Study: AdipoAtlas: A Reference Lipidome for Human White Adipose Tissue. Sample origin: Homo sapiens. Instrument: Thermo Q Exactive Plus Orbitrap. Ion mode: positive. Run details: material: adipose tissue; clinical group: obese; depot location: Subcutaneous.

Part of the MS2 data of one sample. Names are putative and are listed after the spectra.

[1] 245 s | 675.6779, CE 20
strong (>30%): 59.0500 [C3H7O+] 117.0913 [C6H13O2+] 338.3415 [C22H44NO+]
medium (5-30%): 57.0344 [C3H5O+] 87.0447 [C4H7O2+] 99.0809 [C6H11O+] 101.0965 [C6H13O+] 108.0862 115.0757 [C6H11O2+] 175.1328 233.1747 303.3045 [C22H39+] 321.3151 [C22H41O+]
weak (<5%): 83.0862 97.1016 118.0947 157.1219 166.1279 184.0733 234.1770 291.2172 349.2598
[2] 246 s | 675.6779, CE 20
strong (>30%): 338.3416 [C22H44NO+]
medium (5-30%): 59.0500 [C3H7O+] 117.0913 [C6H13O2+] 175.1328 233.1747 303.3046 [C22H39+] 321.3152 [C22H41O+]
weak (<5%): 57.0344 [C3H5O+] 71.0702 71.0749 81.0706 83.0862 87.0446 95.0862 97.1016 99.0810 101.0965 108.0860 111.1171 115.0757 [C6H11O2+] 184.0735 254.2477
[3] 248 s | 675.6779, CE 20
strong (>30%): 338.3416 [C22H44NO+]
medium (5-30%): 59.0500 [C3H7O+] 117.0913 [C6H13O2+] 175.1329 303.3047 [C22H39+] 321.3151 [C22H41O+]
weak (<5%): 57.0344 81.0706 83.0862 95.0861 97.1018 99.0812 101.0964 108.0860 109.1016 111.1173 114.0918 115.0756 [C6H11O2+] 135.1168 149.1325 233.1750 254.2465
[4] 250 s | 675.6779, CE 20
strong (>30%): 338.3416 [C22H44NO+]
medium (5-30%): 59.0500 [C3H7O+] 117.0913 [C6H13O2+] 175.1329 233.1746 303.3046 [C22H39+] 321.3153 [C22H41O+]
weak (<5%): 57.0344 [C3H5O+] 81.0704 83.0862 87.0447 95.0860 97.1017 109.1016 111.1173 114.0915 115.0757 [C6H11O2+] 123.1166 128.1070 135.1168 149.1328 184.0734
[5] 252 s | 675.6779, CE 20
strong (>30%): 338.3416 [C22H44NO+]
medium (5-30%): 59.0500 [C3H7O+] 117.0913 [C6H13O2+] 175.1328 233.1748 303.3046 [C22H39+] 321.3153 [C22H41O+]
weak (<5%): 57.0344 [C3H5O+] 81.0707 83.0861 87.0445 95.0861 97.1019 99.0809 101.0967 108.0862 111.1173 115.0758 [C6H11O2+] 142.1228 149.1325 184.0734 291.2168
[6] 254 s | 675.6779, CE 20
strong (>30%): 338.3417 [C22H44NO+]
medium (5-30%): 59.0500 [C3H7O+] 115.0758 [C6H11O2+] 117.0913 [C6H13O2+] 175.1329 233.1747 303.3049 [C22H39+] 321.3152 [C22H41O+]
weak (<5%): 57.0344 [C3H5O+] 81.0706 83.0862 87.0447 95.0862 97.1018 99.0810 101.0965 108.0863 111.1172 135.1171 137.1068 157.1221 184.0732
[7] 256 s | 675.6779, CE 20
strong (>30%): 338.3416 [C22H44NO+]
medium (5-30%): 59.0500 [C3H7O+] 117.0913 [C6H13O2+] 175.1328 184.0732 303.3042 [C22H39+] 321.3151 [C22H41O+]
weak (<5%): 57.0344 83.0861 87.0445 95.0861 97.1018 99.0810 109.1015 111.1171 115.0757 123.1170 128.1073 135.1167 212.2009 233.1745 291.2162
[8] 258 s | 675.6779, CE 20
strong (>30%): 338.3416 [C22H44NO+]
medium (5-30%): 59.0500 [C3H7O+] 117.0912 [C6H13O2+] 184.0734 303.3046 [C22H39+] 321.3151 [C22H41O+]
weak (<5%): 57.0344 81.0706 83.0861 95.0861 97.1017 109.1015 111.1172 115.0758 128.1073 135.1171 149.1325 175.1329 212.2007 233.1745 240.2323 254.2480
[9] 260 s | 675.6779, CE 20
strong (>30%): 338.3416 [C22H44NO+]
medium (5-30%): 303.3044 [C22H39+] 321.3152 [C22H41O+]
weak (<5%): 59.0500 [C3H7O+] 81.0705 83.0862 95.0861 97.1017 109.1014 111.1172 114.0917 117.0913 125.1326 128.1072 135.1168 149.1327 170.1538 175.1331 184.0732 198.1852 226.2166 240.2317
[10] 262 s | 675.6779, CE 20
strong (>30%): 338.3416 [C22H44NO+]
medium (5-30%): 303.3046 [C22H39+] 321.3152 [C22H41O+]
weak (<5%): 59.0500 81.0706 83.0862 95.0861 97.1017 109.1016 111.1172 114.0916 117.0913 123.1170 125.1325 135.1168 149.1326 170.1540 184.0733 212.2008 226.2168 240.2319 268.2632
[11] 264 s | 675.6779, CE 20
strong (>30%): 338.3416 [C22H44NO+]
medium (5-30%): 59.0500 [C3H7O+] 303.3043 [C22H39+] 321.3151 [C22H41O+]
weak (<5%): 71.0729 81.0705 83.0862 95.0860 97.1017 109.1015 111.1172 114.0918 117.0912 123.1171 128.1072 135.1169 149.1327 175.1330 184.0734 212.2010 240.2320 254.2472
[12] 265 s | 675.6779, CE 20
strong (>30%): 338.3416 [C22H44NO+]
medium (5-30%): 59.0500 [C3H7O+] 117.0913 [C6H13O2+] 175.1328 184.0732 303.3047 [C22H39+] 321.3151 [C22H41O+]
weak (<5%): 57.0344 83.0863 87.0447 97.1017 111.1171 114.0916 115.0756 125.1327 128.1071 135.1165 142.1228 149.1324 233.1741 268.2630 282.2792
[13] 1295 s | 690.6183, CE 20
strong (>30%): 59.0500 [C3H7O+] 129.1026 369.3518 [C27H45+] 393.3476 394.3507 [C28H44N+]
medium (5-30%): 57.0344 [C3H5O+] 87.0445 [C4H7O2+] 89.0605 97.1021 [C7H13+] 101.0965 [C6H13O+] 115.0761 [C6H11O2+] 117.0913 [C6H13O2+] 133.0857 147.1169 [C11H15+] 161.1327 [C12H17+] 171.1379 [C10H19O2+] 175.1331 233.1763 411.3576 412.3622
weak (<5%): 130.1064 375.3382
[14] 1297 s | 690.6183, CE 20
strong (>30%): 369.3516 [C27H45+] 394.3506 [C28H44N+]
medium (5-30%): 59.0501 [C3H7O+] 115.0755 [C6H11O2+] 117.0914 [C6H13O2+] 129.1023 135.1169 [C10H15+] 147.1170 [C11H15+] 161.1325 [C12H17+] 171.1378 [C10H19O2+] 175.1326 233.1739 393.3485 [C29H45+] 411.3572 412.3598 [C28H46NO+]
weak (<5%): 89.0604 133.0857 149.1326 [C11H17+] 155.0818 175.1467 [C13H19+] 233.2264 [C17H29+] 243.2103
[15] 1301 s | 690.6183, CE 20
strong (>30%): 369.3517 [C27H45+]
medium (5-30%): 59.0501 [C3H7O+] 115.0756 [C6H11O2+] 117.0915 [C6H13O2+] 129.1024 135.1171 [C10H15+] 147.1171 [C11H15+] 161.1329 [C12H17+] 171.1382 [C10H19O2+] 175.1339 233.1738 393.3482 [C29H45+] 394.3508 [C28H44N+] 411.3585 [C29H47O+] 412.3596 [C28H46NO+]
weak (<5%): 57.0344 87.0448 101.0964 109.1017 133.0863 233.2262 243.2106 [C18H27+]
[16] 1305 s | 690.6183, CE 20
strong (>30%): 369.3519 [C27H45+] 394.3504 [C28H44N+]
medium (5-30%): 59.0501 [C3H7O+] 115.0757 [C6H11O2+] 117.0914 [C6H13O2+] 129.1022 135.1170 [C10H15+] 147.1168 [C11H15+] 161.1327 [C12H17+] 171.1383 [C10H19O2+] 175.1330 233.1752 393.3465 411.3568 412.3619
weak (<5%): 57.0345 [C3H5O+] 89.0602 101.0968 [C6H13O+] 133.0863 175.1484 [C13H19+] 376.3409 690.6210 [C47H80NO2+ (precursor)]
[17] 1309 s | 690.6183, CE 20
strong (>30%): 59.0500 [C3H7O+] 117.0914 [C6H13O2+] 129.1025 369.3517 [C27H45+] 393.3470 394.3504 [C28H44N+]
medium (5-30%): 57.0343 [C3H5O+] 73.0292 [C3H5O2+] 87.0449 [C4H7O2+] 115.0759 [C6H11O2+] 130.1058 135.1170 [C10H15+] 147.1170 [C11H15+] 155.0812 171.1377 [C10H19O2+] 175.1329 177.1120 233.1748 376.3411 411.3583 [C29H47O+] 412.3607 [C28H46NO+] 690.6172 [C47H80NO2+ (precursor)]
[18] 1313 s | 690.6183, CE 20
strong (>30%): 59.0500 [C3H7O+] 117.0915 [C6H13O2+] 129.1024 369.3513 [C27H45+] 393.3468 394.3504 [C28H44N+] 412.3597 [C28H46NO+]
medium (5-30%): 57.0344 [C3H5O+] 73.0292 [C3H5O2+] 87.0446 [C4H7O2+] 99.0811 [C6H11O+] 115.0758 [C6H11O2+] 130.1059 133.0858 135.1170 [C10H15+] 161.1322 [C12H17+] 171.1380 [C10H19O2+] 175.1331 177.1125 233.1750 376.3429 411.3560
[19] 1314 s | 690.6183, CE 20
strong (>30%): 59.0501 [C3H7O+] 117.0915 [C6H13O2+] 129.1022 369.3518 [C27H45+] 393.3481 [C29H45+] 394.3506 [C28H44N+] 412.3595 [C28H46NO+]
medium (5-30%): 57.0345 [C3H5O+] 73.0292 [C3H5O2+] 87.0447 [C4H7O2+] 108.0863 115.0759 [C6H11O2+] 130.1069 133.0859 135.1169 [C10H15+] 147.1176 [C11H15+] 155.0825 171.1382 [C10H19O2+] 175.1335 233.1749 376.3397 411.3571
[20] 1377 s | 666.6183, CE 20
strong (>30%): 59.0501 [C3H7O+] 117.0913 [C6H13O2+] 369.3516 [C27H45+] 554.3367 610.4013
medium (5-30%): 57.0346 [C3H5O+] 60.0535 99.0809 [C6H11O+] 115.0762 [C6H11O2+] 133.0860 147.1165 [C11H15+] 175.1336 175.1465 [C13H19+] 176.1366 233.1743 367.2844 496.2697 497.2724 498.2751 553.3330 609.3948 666.6124 [C45H80NO2+ (precursor)]

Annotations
1 (675.6779): Composition C44H87N2O2+; not identified further.
2 (675.6779): Composition C44H87N2O2+; not identified further.
3 (675.6779): Composition C44H87N2O2+; not identified further.
4 (675.6779): Composition C44H87N2O2+; not identified further.
5 (675.6779): Composition C44H87N2O2+; not identified further.
6 (675.6779): Composition C44H87N2O2+; not identified further.
7 (675.6779): Composition C44H87N2O2+; not identified further.
8 (675.6779): Composition C44H87N2O2+; not identified further.
9 (675.6779): Composition C44H87N2O2+; not identified further.
10 (675.6779): Composition C44H87N2O2+; not identified further.
11 (675.6779): Composition C44H87N2O2+; not identified further.
12 (675.6779): Composition C44H87N2O2+; not identified further.
13 (690.6183): Composition C47H80NO2+; not identified further. Class: Steroids and steroid derivatives.
14 (690.6183): Composition C47H80NO2+; not identified further. Class: Steroids and steroid derivatives.
15 (690.6183): Composition C47H80NO2+; not identified further. Class: Steroids and steroid derivatives.
16 (690.6183): Composition C47H80NO2+; not identified further. Class: Steroids and steroid derivatives.
17 (690.6183): Composition C47H80NO2+; not identified further. Class: Steroids and steroid derivatives.
18 (690.6183): Composition C47H80NO2+; not identified further. Class: Steroids and steroid derivatives.
19 (690.6183): Composition C47H80NO2+; not identified further. Class: Steroids and steroid derivatives.
20 (666.6183): Composition C45H80NO2+; not identified further. Class: Steroids and steroid derivatives.
